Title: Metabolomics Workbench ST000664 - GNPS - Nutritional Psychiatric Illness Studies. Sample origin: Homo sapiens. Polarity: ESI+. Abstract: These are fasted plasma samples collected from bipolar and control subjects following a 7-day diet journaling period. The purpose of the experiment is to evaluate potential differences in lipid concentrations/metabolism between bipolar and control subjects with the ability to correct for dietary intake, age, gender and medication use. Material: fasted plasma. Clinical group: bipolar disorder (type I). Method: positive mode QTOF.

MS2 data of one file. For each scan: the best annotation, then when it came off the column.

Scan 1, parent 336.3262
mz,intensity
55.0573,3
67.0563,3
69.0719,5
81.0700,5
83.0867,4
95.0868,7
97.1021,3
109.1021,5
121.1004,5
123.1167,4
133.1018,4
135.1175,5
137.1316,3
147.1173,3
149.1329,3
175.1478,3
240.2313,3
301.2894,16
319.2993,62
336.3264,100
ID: Composition C22H42NO+; not identified further. Confidence 0.99. tR 4.0 min.
Peak formulas, by exact mass: 336.3264: C22H42NO+ precursor | 319.2993: C22H39O+ | 301.2894: C22H37+ | 240.2313: C15H30NO+ | 175.1478: C13H19+ | 149.1329: C11H17+ | 147.1173: C11H15+ | 135.1175: C10H15+ | 133.1018: C10H13+ | 123.1167: C9H15+ | 121.1004: C9H13+ | 109.1021: C8H13+ | 97.1021: C7H13+ | 83.0867: C6H11+ | 81.0700: C6H9+

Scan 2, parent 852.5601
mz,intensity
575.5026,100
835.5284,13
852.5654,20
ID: [M+NH4]+ of PI 34:2, C43H79O13P (rule-based lipid annotation). tR 5.3 min.
Peak formulas, by exact mass: 852.5654: C43H83NO13P+ precursor | 575.5026: C37H67O4+

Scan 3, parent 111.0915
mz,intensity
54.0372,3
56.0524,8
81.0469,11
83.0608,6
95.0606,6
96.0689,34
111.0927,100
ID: Composition C6H11N2+; not identified further. Class: Azoles. Confidence 1.00. tR 3.6 min.
Peak formulas, by exact mass: 111.0927: C6H11N2+ precursor | 95.0606: C5H7N2+ | 83.0608: C4H7N2+

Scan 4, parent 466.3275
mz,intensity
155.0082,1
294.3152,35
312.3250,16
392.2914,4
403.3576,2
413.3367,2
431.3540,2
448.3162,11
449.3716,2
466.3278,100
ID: Ion C23H49NO6P+, likely [M+H]+ of C23H48NO6P; structure open. Class: Glycerophospholipids. Confidence 0.97. tR 3.0 min.
Peak formulas, by exact mass: 466.3278: C23H49NO6P+ precursor | 392.2914: C20H43NO4P+ | 312.3250: C20H42NO+ | 294.3152: C20H40N+

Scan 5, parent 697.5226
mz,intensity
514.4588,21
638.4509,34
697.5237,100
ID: Lipid SM 32:1;O2 (C37H75N2O6P, [M+Na]+); chains and positions are not fixed. Confidence 0.97. tR 5.2 min.
Peak formulas, by exact mass: 697.5237: C37H75N2NaO6P+ precursor | 638.4509: C34H66NNaO6P+ | 514.4588: C32H61NNaO2+

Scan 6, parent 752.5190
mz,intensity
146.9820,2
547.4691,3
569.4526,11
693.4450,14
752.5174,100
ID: Ion C40H76NNaO8P+, likely [M+Na]+ of C40H76NO8P; structure open. Class: Glycerophospholipids. Confidence 0.98. tR 5.8 min.
Peak formulas, by exact mass: 752.5174: C40H76NNaO8P+ precursor | 693.4450: C37H67NaO8P+ | 547.4691: C33H64NaO4+ | 146.9820: C2H5NaO4P+

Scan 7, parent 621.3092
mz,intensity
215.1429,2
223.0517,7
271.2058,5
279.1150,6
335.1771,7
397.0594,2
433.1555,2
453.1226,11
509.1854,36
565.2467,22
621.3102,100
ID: Ion C33H51O7P2+, likely [M+H]+ of C33H50O7P2; structure open. Class: Benzene and substituted derivatives. Confidence 0.94. tR 5.0 min.
Peak formulas, by exact mass: 621.3102: C33H51O7P2+ precursor | 565.2467: C29H43O7P2+ | 509.1854: C25H35O7P2+ | 453.1226: C21H27O7P2+ | 433.1555: C19H31O7P2+ | 397.0594: C17H19O7P2+ | 279.1150: C15H20O3P+ | 271.2058: C19H27O+ | 223.0517: C11H12O3P+ | 215.1429: C15H19O+
Possible structures for C33H50O7P2 [M+H]+ (probability): CC(C)(C)c1ccc(OP2OCC3(CO2)COP(=O)(Oc2ccc(C(C)(C)C)cc2C(C)(C)C)OC3)c(C(C)(C)C)c1, p=0.30 | CC(C)(C)c1ccc(OP2(=O)OCC3(CO2)COP(=O)(c2ccc(C(C)(C)C)cc2C(C)(C)C)OC3)c(C(C)(C)C)c1 (in silico), p=0.04 | none of these, p=0.66

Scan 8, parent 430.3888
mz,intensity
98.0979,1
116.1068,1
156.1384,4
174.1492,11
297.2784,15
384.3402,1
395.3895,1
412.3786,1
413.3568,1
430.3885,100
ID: Ion C25H52NO4+, likely [M+H]+ of C25H51NO4; structure open. Class: Fatty Acyls. Confidence 0.98. tR 4.4 min.
Peak formulas, by exact mass: 430.3885: C25H52NO4+ precursor | 412.3786: C25H50NO3+ | 297.2784: C19H37O2+ | 174.1492: C9H20NO2+ | 156.1384: C9H18NO+ | 116.1068: C6H14NO+
Possible structures for C25H51NO4 [M+H]+ (probability): CCCCCCCCCCCCCCCC(=O)OC(C)CN(CC(C)O)CC(C)O (in silico), p=0.17 | none of these, p=0.83

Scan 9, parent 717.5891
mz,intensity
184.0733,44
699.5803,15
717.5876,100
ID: sphingomyelin; SM 35:1;O2; C40H81N2O6P; [M+H]+. tR 5.9 min.
Peak formulas, by exact mass: 717.5876: C40H82N2O6P+ precursor | 699.5803: C40H80N2O5P+ | 184.0733: C5H15NO4P+

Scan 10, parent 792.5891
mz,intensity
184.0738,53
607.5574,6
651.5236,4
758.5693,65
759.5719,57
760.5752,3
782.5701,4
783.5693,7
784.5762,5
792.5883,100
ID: Level 3: PC O-38:6 | C46H82NO7P | [M+H]+. tR 6.4 min.
Peak formulas, by exact mass: 792.5883: C46H83NO7P+ precursor | 184.0738: C5H15NO4P+

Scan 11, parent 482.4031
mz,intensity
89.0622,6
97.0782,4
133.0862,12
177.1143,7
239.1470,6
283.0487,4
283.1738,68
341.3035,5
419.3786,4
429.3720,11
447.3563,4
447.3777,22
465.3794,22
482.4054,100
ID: Ion C25H56NO7+, likely [M+NH4]+ of C25H52O7; structure open. Class: Organooxygen compounds. Confidence 0.95. tR 3.1 min.
Peak formulas, by exact mass: 482.4054: C25H56NO7+ precursor | 465.3794: C25H53O7+ | 283.1738: C12H27O7+
Possible structures for C25H52O7 [M+NH4]+ (probability): CCCCCCCCCCCCCOCCOCCOCCOCCOCCOCCO, p=0.20 | CCCCCCCCCCCC(C)OCCOCCOCCOCCOCCOCCO (in silico), p=0.05 | none of these, p=0.75

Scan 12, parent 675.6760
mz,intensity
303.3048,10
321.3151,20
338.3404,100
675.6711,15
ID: Composition C44H87N2O2+; not identified further. Class: Fatty Acyls. Confidence 0.98. tR 4.6 min.
Peak formulas, by exact mass: 675.6711: C44H87N2O2+ precursor | 338.3404: C22H44NO+ | 321.3151: C22H41O+ | 303.3048: C22H39+

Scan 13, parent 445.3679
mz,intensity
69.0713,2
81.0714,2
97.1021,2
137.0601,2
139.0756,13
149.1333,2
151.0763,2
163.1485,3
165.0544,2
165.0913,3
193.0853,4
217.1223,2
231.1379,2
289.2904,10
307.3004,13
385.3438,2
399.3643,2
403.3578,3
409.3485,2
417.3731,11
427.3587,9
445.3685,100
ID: Composition C29H49O3+; not identified further. Confidence 0.98. tR 6.1 min.
Peak formulas, by exact mass: 445.3685: C29H49O3+ precursor | 427.3587: C29H47O2+ | 417.3731: C28H49O2+ | 409.3485: C29H45O+ | 403.3578: C27H47O2+ | 399.3643: C28H47O+ | 307.3004: C21H39O+ | 289.2904: C21H37+ | 231.1379: C15H19O2+ | 217.1223: C14H17O2+ | 193.0853: C11H13O3+ | 165.0913: C10H13O2+ | 165.0544: C9H9O3+ | 163.1485: C12H19+ | 151.0763: C9H11O2+ | 149.1333: C11H17+ | 139.0756: C8H11O2+ | 137.0601: C8H9O2+ | 97.1021: C7H13+

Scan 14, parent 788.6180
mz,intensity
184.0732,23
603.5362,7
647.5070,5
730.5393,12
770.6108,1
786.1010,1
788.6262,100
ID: Lipid: PC 36:1 (C44H86NO8P, [M+H]+). tR 6.0 min.
Peak formulas, by exact mass: 788.6262: C44H87NO8P+ precursor | 770.6108: C44H85NO7P+ | 730.5393: C40H77NO8P+ | 603.5362: C39H71O4+ | 184.0732: C5H15NO4P+

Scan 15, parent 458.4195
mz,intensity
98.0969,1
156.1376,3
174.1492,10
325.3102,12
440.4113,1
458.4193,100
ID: Ion C27H56NO4+, likely [M+H]+ of C27H55NO4; structure open. Class: Fatty Acyls. Confidence 0.94. tR 5.3 min.
Peak formulas, by exact mass: 458.4193: C27H56NO4+ precursor | 440.4113: C27H54NO3+ | 325.3102: C21H41O2+ | 174.1492: C9H20NO2+ | 156.1376: C9H18NO+ | 98.0969: C6H12N+
Possible structures for C27H55NO4 [M+H]+ (probability): CCCCCCCCCCCCCCCCCC(=O)OC(C)CN(CC(C)O)CC(C)O (in silico), p=0.10 | none of these, p=0.90

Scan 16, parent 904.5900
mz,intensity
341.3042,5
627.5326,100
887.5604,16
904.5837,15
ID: Ion C47H87NO13P+, likely [M+NH4]+ of C47H83O13P; structure open. Class: Glycerophospholipids. Confidence 0.99. tR 5.9 min.
Peak formulas, by exact mass: 904.5837: C47H87NO13P+ precursor | 887.5604: C47H84O13P+ | 627.5326: C41H71O4+ | 341.3042: C21H41O3+

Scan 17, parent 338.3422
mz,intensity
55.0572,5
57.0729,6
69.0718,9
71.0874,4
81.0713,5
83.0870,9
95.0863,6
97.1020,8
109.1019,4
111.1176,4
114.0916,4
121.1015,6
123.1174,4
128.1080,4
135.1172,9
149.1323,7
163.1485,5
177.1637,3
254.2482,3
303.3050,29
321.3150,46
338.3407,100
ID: Composition C22H44NO+; not identified further. Class: Fatty Acyls. Confidence 1.00. tR 4.6 min.
Peak formulas, by exact mass: 338.3407: C22H44NO+ precursor | 321.3150: C22H41O+ | 303.3050: C22H39+ | 254.2482: C16H32NO+ | 177.1637: C13H21+ | 163.1485: C12H19+ | 149.1323: C11H17+ | 135.1172: C10H15+ | 128.1080: C7H14NO+ | 123.1174: C9H15+ | 121.1015: C9H13+ | 114.0916: C6H12NO+ | 111.1176: C8H15+ | 109.1019: C8H13+ | 97.1020: C7H13+ | 95.0863: C7H11+

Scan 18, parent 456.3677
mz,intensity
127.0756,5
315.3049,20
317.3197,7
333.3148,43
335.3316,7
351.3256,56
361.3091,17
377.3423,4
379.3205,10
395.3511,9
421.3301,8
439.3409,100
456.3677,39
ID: Ion C26H50NO5+, likely [M+NH4]+ of C26H46O5; structure open. Confidence 0.99. tR 4.1 min.
Peak formulas, by exact mass: 456.3677: C26H50NO5+ precursor | 439.3409: C26H47O5+ | 421.3301: C26H45O4+ | 395.3511: C25H47O3+ | 379.3205: C24H43O3+ | 377.3423: C25H45O2+ | 361.3091: C24H41O2+ | 351.3256: C23H43O2+ | 335.3316: C23H43O+ | 333.3148: C23H41O+ | 317.3197: C23H41+ | 315.3049: C23H39+ | 127.0756: C7H11O2+
Possible structures for C26H46O5 [M+NH4]+ (probability): CCCCCCCCCCCCCCCCCC=C1CC(CO)(COC(C)=O)OC1=O, p=0.46 | none of these, p=0.54

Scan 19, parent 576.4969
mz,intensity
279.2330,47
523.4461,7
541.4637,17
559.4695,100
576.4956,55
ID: Ion C36H66NO4+, likely [M+NH4]+ of C36H62O4; structure open. Class: Fatty Acyls. Confidence 0.98. tR 4.4 min.
Peak formulas, by exact mass: 576.4956: C36H66NO4+ precursor | 559.4695: C36H63O4+ | 541.4637: C36H61O3+ | 279.2330: C18H31O2+

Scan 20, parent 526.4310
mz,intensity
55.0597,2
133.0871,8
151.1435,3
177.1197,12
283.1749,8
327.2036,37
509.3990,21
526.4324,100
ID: Ion C27H60NO8+, likely [M+NH4]+ of C27H56O8; structure open. Confidence 0.92. tR 3.5 min.
Peak formulas, by exact mass: 526.4324: C27H60NO8+ precursor | 327.2036: C14H31O8+ | 283.1749: C12H27O7+
Possible structures for C27H56O8 [M+NH4]+ (probability): CCCCCCCCCCCCCOCCOCCOCCOCCOCCOCCOCCO, p=0.20 | CCCCCCCCCCCC(C)OCCOCCOCCOCCOCCOCCOCCO (in silico), p=0.07 | CC(C)CCCCCCCCCCOCCOCCOCCOCCOCCOCCOCCO, p=0.04 | none of these, p=0.69

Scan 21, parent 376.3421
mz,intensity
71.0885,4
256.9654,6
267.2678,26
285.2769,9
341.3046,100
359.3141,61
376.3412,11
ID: Ion C21H46NO4+, likely [M+NH4]+ of C21H42O4; structure open. Class: Glycerolipids. Confidence 1.00. tR 3.8 min.
Peak formulas, by exact mass: 376.3412: C21H46NO4+ precursor | 359.3141: C21H43O4+ | 341.3046: C21H41O3+ | 267.2678: C18H35O+

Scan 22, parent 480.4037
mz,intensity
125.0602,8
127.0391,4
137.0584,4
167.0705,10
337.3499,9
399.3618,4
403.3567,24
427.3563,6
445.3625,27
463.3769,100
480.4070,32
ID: Ion C29H54NO4+, likely [M+NH4]+ of C29H50O4; structure open. Confidence 0.97. tR 5.0 min.
Peak formulas, by exact mass: 480.4070: C29H54NO4+ precursor | 463.3769: C29H51O4+ | 427.3563: C29H47O2+ | 403.3567: C27H47O2+ | 399.3618: C28H47O+ | 167.0705: C9H11O3+ | 127.0391: C6H7O3+ | 125.0602: C7H9O2+
Possible structures for C29H50O4 [M+NH4]+ (probability): Alpha-Tocospiro A, CC(=O)C1(O)C(C)=C(C)C(=O)C12CCC(C)(CCCC(C)CCCC(C)CCCC(C)C)O2, p=0.37 | CC(=O)C12OC(C)(CCCC(C)CCCC(C)CCCC(C)C)CCC1(O)C(=O)C(C)=C2C, p=0.15 | none of these, p=0.48
